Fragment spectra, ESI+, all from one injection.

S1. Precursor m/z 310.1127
59.0492, 0.31 = C3H7O+
68.0492, 0.10 = C4H6N+
84.0443, 0.08 = C4H6NO+
101.0597, 0.20 = C5H9O2+
107.0490, 0.12 = C7H7O+
121.0283, 0.31 = C7H5O2+
144.0806, 1.00 = C10H10N+
145.0844, 0.35
161.1067, 0.13
167.0333, 0.10 = C8H7O4+
195.2024, 0.08
263.0804, 0.13
264.0847, 0.19
274.0914, 0.16 = C11H16NO7+
What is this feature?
Ion C11H20NO9+, likely [M+H]+ of C11H19NO9; structure open. Likely class: Organooxygen compounds. (p = 0.93). RT = 5.2 min.
Structure candidates for C11H19NO9 [M+H]+, most likely first: N-acetylneuraminate, CC(=O)NC1C(O)CC(O)(C(=O)O)OC1C(O)C(O)CO, p=0.26; CC(=O)NC(C(O)C(O)CO)C1OC(O)(C(=O)O)CC1O, p=0.17; Aceneuramic acid, CC(=O)NC(C(O)CC(=O)C(=O)O)C(O)C(O)C(O)CO, p=0.10; CC(=O)NC1C(O)CC2(OC1C(O)C(O)CO)OC2(O)O, p=0.04; other, p=0.43

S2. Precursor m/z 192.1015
54.0340, 0.04
63.0370, 0.04
94.8890, 0.03
105.0697, 0.06 = C8H9+
115.0543, 0.09 = C9H7+
117.0572, 0.20 = C8H7N+•
146.0598, 0.05 = C9H8NO+
146.0962, 0.05 = C10H12N+
150.0911, 1.00 = C9H12NO+
178.0860, 0.43 = C10H12NO2+
192.1013, 0.31 = C11H14NO2+ precursor
What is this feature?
The ion is C11H14NO2+. (p = 1.00). RT = 5.5 min

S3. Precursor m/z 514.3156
55.0544, 0.08 = C4H7+
57.0700, 0.02
83.0852, 0.21 = C6H11+
100.1118, 1.00 = C6H14N+
101.0586, 0.02
107.0850, 0.02
119.0852, 0.21 = C9H11+
341.3035, 0.03
415.2100, 0.03
Best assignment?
Tentative composition C30H44NO6+. (p = 0.81). RT = 6.6 min

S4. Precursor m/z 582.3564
67.0542, 0.13 = C5H7+
84.0806, 1.00 = C5H10N+
105.0696, 0.19 = C8H9+
117.0696, 0.35 = C9H9+
129.0697, 0.28 = C10H9+
131.0853, 0.23 = C10H11+
141.0694, 0.19 = C11H9+
143.0852, 0.22 = C11H11+
145.1010, 0.14 = C11H13+
155.0853, 0.18 = C12H11+
169.1012, 0.15 = C13H13+
183.1166, 0.14 = C14H15+
564.3483, 0.23 = C38H46NO3+
582.3567, 0.22 = C38H48NO4+ precursor
Annotation?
Precursor ion composition C38H48NO4+; no structure assigned. RT = 7.5 min

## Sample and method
Species: Mus musculus
Acquired on: Q Exactive
Study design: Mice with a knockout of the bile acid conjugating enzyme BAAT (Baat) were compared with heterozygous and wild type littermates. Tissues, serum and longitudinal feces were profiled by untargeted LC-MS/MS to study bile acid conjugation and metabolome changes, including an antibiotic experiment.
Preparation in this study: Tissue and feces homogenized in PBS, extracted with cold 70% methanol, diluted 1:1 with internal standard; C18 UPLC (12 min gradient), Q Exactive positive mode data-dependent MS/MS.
Sample: extract: 70% methanol; material: feces
Study: BAAT knockout mouse metabolome
